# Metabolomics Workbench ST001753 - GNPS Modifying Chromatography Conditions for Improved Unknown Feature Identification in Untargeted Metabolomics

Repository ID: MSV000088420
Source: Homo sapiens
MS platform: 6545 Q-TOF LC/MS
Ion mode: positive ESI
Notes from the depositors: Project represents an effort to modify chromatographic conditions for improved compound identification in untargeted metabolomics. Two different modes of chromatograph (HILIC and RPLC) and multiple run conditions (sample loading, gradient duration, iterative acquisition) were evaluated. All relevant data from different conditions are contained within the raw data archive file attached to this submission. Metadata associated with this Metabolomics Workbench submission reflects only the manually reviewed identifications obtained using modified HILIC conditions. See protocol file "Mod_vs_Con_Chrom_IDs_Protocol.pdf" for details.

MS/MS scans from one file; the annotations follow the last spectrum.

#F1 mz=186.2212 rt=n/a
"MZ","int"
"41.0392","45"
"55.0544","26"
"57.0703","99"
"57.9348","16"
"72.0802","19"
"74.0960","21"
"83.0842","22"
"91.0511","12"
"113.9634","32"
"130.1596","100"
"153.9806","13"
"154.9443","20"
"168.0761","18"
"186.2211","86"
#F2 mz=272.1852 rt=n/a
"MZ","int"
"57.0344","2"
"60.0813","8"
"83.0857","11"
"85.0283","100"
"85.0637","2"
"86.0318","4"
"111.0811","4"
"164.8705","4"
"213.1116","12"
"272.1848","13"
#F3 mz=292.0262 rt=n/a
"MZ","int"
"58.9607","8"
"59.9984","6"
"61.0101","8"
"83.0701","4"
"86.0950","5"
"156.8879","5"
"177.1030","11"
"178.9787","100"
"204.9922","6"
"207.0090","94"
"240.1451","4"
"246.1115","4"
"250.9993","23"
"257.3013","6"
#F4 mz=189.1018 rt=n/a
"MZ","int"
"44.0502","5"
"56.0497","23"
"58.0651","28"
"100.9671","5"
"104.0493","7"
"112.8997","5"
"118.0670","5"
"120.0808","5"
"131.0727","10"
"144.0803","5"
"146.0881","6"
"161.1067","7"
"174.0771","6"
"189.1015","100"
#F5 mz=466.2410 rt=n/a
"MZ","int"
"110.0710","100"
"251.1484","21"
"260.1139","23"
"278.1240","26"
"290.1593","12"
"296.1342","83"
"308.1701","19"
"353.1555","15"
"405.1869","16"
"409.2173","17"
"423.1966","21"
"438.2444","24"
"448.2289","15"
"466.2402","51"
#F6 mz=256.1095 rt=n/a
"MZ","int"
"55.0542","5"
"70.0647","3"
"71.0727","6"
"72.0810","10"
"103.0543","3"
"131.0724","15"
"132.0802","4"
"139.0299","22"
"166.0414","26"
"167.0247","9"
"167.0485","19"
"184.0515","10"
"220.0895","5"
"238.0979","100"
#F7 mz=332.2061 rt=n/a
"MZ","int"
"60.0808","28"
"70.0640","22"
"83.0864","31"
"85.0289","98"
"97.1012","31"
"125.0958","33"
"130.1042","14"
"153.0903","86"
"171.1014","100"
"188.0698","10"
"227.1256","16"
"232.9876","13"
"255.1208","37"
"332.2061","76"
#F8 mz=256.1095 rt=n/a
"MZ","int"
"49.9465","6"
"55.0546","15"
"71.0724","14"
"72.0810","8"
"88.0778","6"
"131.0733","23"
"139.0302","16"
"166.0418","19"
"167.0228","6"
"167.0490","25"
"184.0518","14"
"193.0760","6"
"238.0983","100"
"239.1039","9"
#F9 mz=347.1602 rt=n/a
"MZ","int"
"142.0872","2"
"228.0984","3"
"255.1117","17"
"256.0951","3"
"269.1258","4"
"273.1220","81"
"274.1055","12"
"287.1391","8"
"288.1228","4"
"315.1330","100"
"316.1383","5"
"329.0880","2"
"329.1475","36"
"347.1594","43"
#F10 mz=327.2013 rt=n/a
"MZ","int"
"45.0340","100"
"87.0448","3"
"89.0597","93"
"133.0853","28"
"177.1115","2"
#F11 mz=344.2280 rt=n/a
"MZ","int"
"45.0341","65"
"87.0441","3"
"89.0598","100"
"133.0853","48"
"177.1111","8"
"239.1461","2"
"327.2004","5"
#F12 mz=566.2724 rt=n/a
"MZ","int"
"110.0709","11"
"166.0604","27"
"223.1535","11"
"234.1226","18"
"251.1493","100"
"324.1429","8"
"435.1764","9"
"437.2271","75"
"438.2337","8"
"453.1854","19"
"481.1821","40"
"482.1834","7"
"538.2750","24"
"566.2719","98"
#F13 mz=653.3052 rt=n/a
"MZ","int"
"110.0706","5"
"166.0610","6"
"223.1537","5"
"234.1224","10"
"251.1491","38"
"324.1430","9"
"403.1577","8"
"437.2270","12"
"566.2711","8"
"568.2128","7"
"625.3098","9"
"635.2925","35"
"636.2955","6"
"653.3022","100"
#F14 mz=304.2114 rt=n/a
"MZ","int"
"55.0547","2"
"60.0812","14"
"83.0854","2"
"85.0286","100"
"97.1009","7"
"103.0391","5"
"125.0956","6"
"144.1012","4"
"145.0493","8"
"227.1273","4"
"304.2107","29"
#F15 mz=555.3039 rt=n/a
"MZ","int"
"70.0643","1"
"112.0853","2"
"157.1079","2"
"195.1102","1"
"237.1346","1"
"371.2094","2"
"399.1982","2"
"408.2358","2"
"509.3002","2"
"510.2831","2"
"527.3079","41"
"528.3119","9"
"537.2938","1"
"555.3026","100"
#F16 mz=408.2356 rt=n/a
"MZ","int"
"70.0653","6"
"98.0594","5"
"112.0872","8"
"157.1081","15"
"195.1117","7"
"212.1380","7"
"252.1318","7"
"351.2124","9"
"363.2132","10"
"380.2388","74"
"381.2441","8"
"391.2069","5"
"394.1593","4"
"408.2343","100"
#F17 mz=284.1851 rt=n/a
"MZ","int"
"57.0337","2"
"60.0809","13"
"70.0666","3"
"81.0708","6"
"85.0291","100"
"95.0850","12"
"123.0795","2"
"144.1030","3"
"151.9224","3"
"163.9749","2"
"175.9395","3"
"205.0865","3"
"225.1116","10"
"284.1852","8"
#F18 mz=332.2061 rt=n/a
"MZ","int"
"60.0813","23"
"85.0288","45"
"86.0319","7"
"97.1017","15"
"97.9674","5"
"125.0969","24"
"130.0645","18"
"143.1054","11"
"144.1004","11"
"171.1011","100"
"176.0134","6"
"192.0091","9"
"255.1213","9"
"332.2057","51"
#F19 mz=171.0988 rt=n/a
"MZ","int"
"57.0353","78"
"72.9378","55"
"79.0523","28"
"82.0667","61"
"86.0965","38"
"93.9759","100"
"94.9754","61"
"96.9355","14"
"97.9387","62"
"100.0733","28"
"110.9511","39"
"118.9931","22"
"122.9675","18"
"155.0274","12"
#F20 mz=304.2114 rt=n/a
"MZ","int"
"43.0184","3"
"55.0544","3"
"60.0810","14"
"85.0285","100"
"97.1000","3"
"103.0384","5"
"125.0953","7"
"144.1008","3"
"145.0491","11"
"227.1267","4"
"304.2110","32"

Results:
F1 (186.2212): Ion formula C12H28N+; adduct and structure open. Likely class: Organonitrogen compounds.
Peak formulas, by exact mass: 186.2211 = C12H28N+ precursor; 130.1596 = C8H20N+ loss of C4H8; 74.0960 = C4H12N+ loss of C8H16; 72.0802 = C4H10N+ loss of C8H18; 57.0703 = C4H9+ loss of C8H19N; 55.0544 = C4H7+ loss of C8H21N; 41.0392 = C3H5+ loss of C9H23N
F2 (272.1852): Fragments are those of a acylcarnitine. Mass fits CAR 7:1, C14H25NO4, as [M+H]+.
Peak formulas, by exact mass: 272.1848 = C14H26NO4+ precursor; 213.1116 = C11H17O4+ loss of C3H9N; 85.0283 = C4H5O2+ loss of C10H21NO2; 83.0857 = C6H11+ loss of C8H15NO4; 60.0813 = C3H10N+
F3 (292.0262): Unassigned.
F4 (189.1018): C11H12N2O, seen as [M+H]+; assigned to Antipyrine, Cc1cc(=O)n(-c2ccccc2)n1C. Likely class: Azoles.
Structure candidates for C11H12N2O [M+H]+, most likely first: 0.93 Antipyrine, Cc1cc(=O)n(-c2ccccc2)n1C; 0.07 none of these
Peak formulas, by exact mass: 189.1015 = C11H13N2O+ precursor; 161.1067 = C10H13N2+ loss of CO; 144.0803 = C10H10N+ loss of CH3NO; 131.0727 = C9H9N+•; 120.0808 = C8H10N+ loss of C3H3NO; 104.0493 = C7H6N+ loss of C4H7NO; 58.0651 = C3H8N+ loss of C8H5NO; 56.0497 = C3H6N+ loss of C8H7NO; 44.0502 = C2H6N+ loss of C9H7NO
F5 (466.2410): Likely formula C20H31N7O6 ([M+H]+, ion C20H32N7O6+). Likely class: Carboxylic acids and derivatives.
Peak formulas, by exact mass: 466.2402 = C20H32N7O6+ precursor; 448.2289 = C20H30N7O5+ loss of H2O; 438.2444 = C19H32N7O5+ loss of CO; 423.1966 = C18H27N6O6+ loss of C2H5N; 409.2173 = C18H29N6O5+ loss of C2H3NO; 405.1869 = C18H25N6O5+ loss of C2H7NO; 353.1555 = C14H21N6O5+ loss of C6H11NO; 308.1701 = C14H22N5O3+ loss of C6H10N2O3; 296.1342 = C12H18N5O4+ loss of C8H14N2O2; 278.1240 = C12H16N5O3+ loss of C8H16N2O3; 260.1139 = C12H14N5O2+; 251.1484 = C11H23O6+; 110.0710 = C5H8N3+
F6 (256.1095): [M+H]+, C13H18ClNO2, C1OC(O)(c2cccc(Cl)c2)C(C)NC1(C)C, Radafaxine [level 2]. Class: Organoheterocyclic compounds / Oxazinanes.
Peak formulas, by exact mass: 238.0979 = C13H17ClNO+ loss of H2O; 184.0515 = C9H11ClNO+ loss of C4H8O; 167.0485 = C9H10ClN+•; 167.0247 = C9H8ClO+ loss of C4H11NO; 166.0414 = C9H9ClN+ loss of C4H10O2; 139.0299 = C8H8Cl+ loss of C5H11NO2; 132.0802 = C9H10N+ loss of C4H9ClO2; 131.0724 = C9H9N+•; 103.0543 = C8H7+ loss of C5H12ClNO2; 72.0810 = C4H10N+ loss of C9H9ClO2; 70.0647 = C4H8N+ loss of C9H11ClO2; 55.0542 = C4H7+
F7 (332.2061): Level 3: CAR 9:1;O2 | C16H29NO6 | [M+H]+.
Peak formulas, by exact mass: 332.2061 = C16H30NO6+ precursor; 171.1014 = C9H15O3+ loss of C7H15NO3; 153.0903 = C9H13O2+ loss of C7H17NO4; 125.0958 = C8H13O+; 97.1012 = C7H13+; 85.0289 = C4H5O2+; 70.0640 = C4H8N+; 60.0808 = C3H10N+
F8 (256.1095): Tentative: Radafaxine (C13H18ClNO2, [M+H]+), CC1NC(C)(C)COC1(O)c1cccc(Cl)c1, or a close isomer. Could also be hydroxybupropion (CC(NC(C)(C)CO)C(=O)c1cccc(Cl)c1). (Organoheterocyclic compounds / Oxazinanes).
Peak formulas, by exact mass: 238.0983 = C13H17ClNO+ loss of H2O; 184.0518 = C9H11ClNO+ loss of C4H8O; 167.0490 = C9H10ClN+•; 166.0418 = C9H9ClN+ loss of C4H10O2; 139.0302 = C8H8Cl+ loss of C5H11NO2; 131.0733 = C9H9N+•; 72.0810 = C4H10N+ loss of C9H9ClO2; 55.0546 = C4H7+
F9 (347.1602): Ion formula C18H23N2O5+; adduct and structure open.
Peak formulas, by exact mass: 347.1594 = C18H23N2O5+ precursor; 329.1475 = C18H21N2O4+ loss of H2O; 315.1330 = C17H19N2O4+ loss of CH4O; 288.1228 = C16H18NO4+ loss of C2H5NO; 287.1391 = C16H19N2O3+ loss of C2H4O2; 273.1220 = C15H17N2O3+ loss of C3H6O2; 255.1117 = C15H15N2O2+ loss of C3H8O3
F10 (327.2013): C14H30O8, seen as [M+H]+; assigned to heptaethylene glycol, OCCOCCOCCOCCOCCOCCOCCO. Likely class: Organooxygen compounds.
Structure candidates for C14H30O8 [M+H]+, most likely first: 0.92 heptaethylene glycol, OCCOCCOCCOCCOCCOCCOCCO; 0.08 none of these
Peak formulas, by exact mass: 133.0853 = C6H13O3+ (*CCOCCOCCO); 89.0597 = C4H9O2+ (*CCOCCO); 45.0340 = C2H5O+
F11 (344.2280): C14H30O8, seen as [M+NH4]+; assigned to heptaethylene glycol, OCCOCCOCCOCCOCCOCCOCCO. Likely class: Organooxygen compounds.
Structure candidates for C14H30O8 [M+NH4]+, most likely first: 0.96 heptaethylene glycol, OCCOCCOCCOCCOCCOCCOCCO; 0.04 none of these
Peak formulas, by exact mass: 327.2004 = C14H31O8+ loss of NH3; 177.1111 = C8H17O4+ (*CCOCCOCCOCCO); 133.0853 = C6H13O3+ (*CCOCCOCCO); 89.0598 = C4H9O2+ (*CCOCCO); 45.0341 = C2H5O+
F12 (566.2724): Likely formula C28H35N7O6 ([M+H]+, ion C28H36N7O6+). Likely class: Carboxylic acids and derivatives.
Peak formulas, by exact mass: 566.2719 = C28H36N7O6+ precursor; 538.2750 = C27H36N7O5+ loss of CO; 481.1821 = C23H25N6O6+ loss of C5H11N; 453.1854 = C22H25N6O5+ loss of C6H11NO; 438.2337 = C20H32N5O6+ loss of C8H4N2; 437.2271 = C23H29N6O3+ loss of C5H7NO3; 435.1764 = C22H23N6O4+ loss of C6H13NO2; 324.1429 = C16H22NO6+; 234.1226 = C12H16N3O2+; 223.1535 = C10H23O5+; 166.0604 = C7H8N3O2+; 110.0709 = C5H8N3+
F13 (653.3052): Likely formula C31H40N8O8 ([M+H]+, ion C31H41N8O8+). Likely class: Carboxylic acids and derivatives.
Structure candidates for C31H40N8O8 [M+H]+, most likely first: 0.11 CCC(C)C1NC(=O)C(Cc2cnc[nH]2)NC(=O)C(Cc2c[nH]c3ccccc23)NC(=O)C(CCC(=O)O)NC(=O)C(CO)NC1=O (in silico); 0.05 CC(C)CC1NC(=O)C(Cc2cnc[nH]2)NC(=O)C(Cc2c[nH]c3ccccc23)NC(=O)C(CCC(=O)O)NC(=O)C(CO)NC1=O (in silico); 0.84 none of these
Peak formulas, by exact mass: 653.3022 = C31H41N8O8+ precursor; 635.2925 = C31H39N8O7+ loss of H2O; 625.3098 = C30H41N8O7+ loss of CO; 568.2128 = C26H30N7O8+ loss of C5H11N; 566.2711 = C28H36N7O6+ loss of C3H5NO2; 403.1577 = C14H23N6O8+; 324.1430 = C16H22NO6+; 234.1224 = C12H16N3O2+; 223.1537 = C10H23O5+; 166.0610 = C7H8N3O2+; 110.0706 = C5H8N3+
F14 (304.2114): CAR 8:0;O, C15H29NO5, [M+H]+; acylcarnitine by its class-specific fragments.
Peak formulas, by exact mass: 304.2107 = C15H30NO5+ precursor; 227.1273 = C12H19O4+ loss of C3H11NO; 145.0493 = C6H9O4+ loss of C9H21NO; 125.0956 = C8H13O+ loss of C7H17NO4; 103.0391 = C4H7O3+; 97.1009 = C7H13+; 85.0286 = C4H5O2+; 60.0812 = C3H10N+
F15 (555.3039): Likely formula C27H38N8O5 ([M+H]+, ion C27H39N8O5+). Likely class: Carboxylic acids and derivatives.
Structure candidates for C27H38N8O5 [M+H]+, most likely first: 0.07 N=C(N)NCCCC1NC(=O)C(Cc2ccccc2)NC(=O)CNC(=O)C2CCCN2C(=O)C2CCCN2C1=O (in silico); 0.05 N=C(N)NCCCC1NC(=O)C2CCCN2C(=O)C(Cc2ccccc2)NC(=O)CNC(=O)C2CCCN2C1=O (in silico); 0.03 N=C(N)NCCCC1NC(=O)C2CCCN2C(=O)CNC(=O)C2CCCN2C(=O)C(Cc2ccccc2)NC1=O (in silico); 0.85 none of these
Peak formulas, by exact mass: 555.3026 = C27H39N8O5+ precursor; 527.3079 = C26H39N8O4+ loss of CO; 510.2831 = C26H36N7O4+ loss of CH3NO; 157.1079 = C6H13N4O+
F16 (408.2356): Likely formula C18H29N7O4 ([M+H]+, ion C18H30N7O4+). Likely class: Carboxylic acids and derivatives.
Structure candidates for C18H29N7O4 [M+H]+, most likely first: 0.14 N=C(N)NCCCC1NC(=O)C2CCCN2C(=O)C2CCCN2C(=O)CNC1=O (in silico); 0.05 N=C(N)NCCCC1NC(=O)CNC(=O)C2CCCN2C(=O)C2CCCN2C1=O (in silico); 0.81 none of these
Peak formulas, by exact mass: 408.2343 = C18H30N7O4+ precursor; 391.2069 = C18H27N6O4+ loss of NH3; 380.2388 = C17H30N7O3+ loss of CO; 363.2132 = C17H27N6O3+ loss of CH3NO; 351.2124 = C16H27N6O3+ loss of C2H3NO; 212.1380 = C10H18N3O2+ loss of C8H12N4O2; 195.1117 = C10H15N2O2+; 157.1081 = C6H13N4O+; 112.0872 = C5H10N3+; 98.0594 = C5H8NO+; 70.0653 = C4H8N+
F17 (284.1851): Lipid: CAR 8:2 (C15H25NO4, [M+H]+). Double-bond position and branching are not determined.
Peak formulas, by exact mass: 284.1852 = C15H26NO4+ precursor; 225.1116 = C12H17O4+ loss of C3H9N; 95.0850 = C7H11+ loss of C8H15NO4; 85.0291 = C4H5O2+ loss of C11H21NO2; 60.0809 = C3H10N+
F18 (332.2061): Fragments are those of a acylcarnitine. Mass fits CAR 9:1;O2, C16H29NO6, as [M+H]+. Only the carbons, unsaturation and extra oxygens of the chain are known.
Peak formulas, by exact mass: 332.2057 = C16H30NO6+ precursor; 255.1213 = C13H19O5+ loss of C3H11NO; 171.1011 = C9H15O3+ loss of C7H15NO3; 143.1054 = C8H15O2+ loss of C8H15NO4; 130.0645 = C9H8N+; 97.1017 = C7H13+; 85.0288 = C4H5O2+; 60.0813 = C3H10N+
F19 (171.0988): Not annotated.
F20 (304.2114): Fragments are those of a acylcarnitine. Mass fits CAR 8:0;O, C15H29NO5, as [M+H]+. Only the carbons, unsaturation and extra oxygens of the chain are known.
Peak formulas, by exact mass: 304.2110 = C15H30NO5+ precursor; 145.0491 = C6H9O4+ loss of C9H21NO; 125.0953 = C8H13O+ loss of C7H17NO4; 103.0384 = C4H7O3+; 85.0285 = C4H5O2+; 60.0810 = C3H10N+
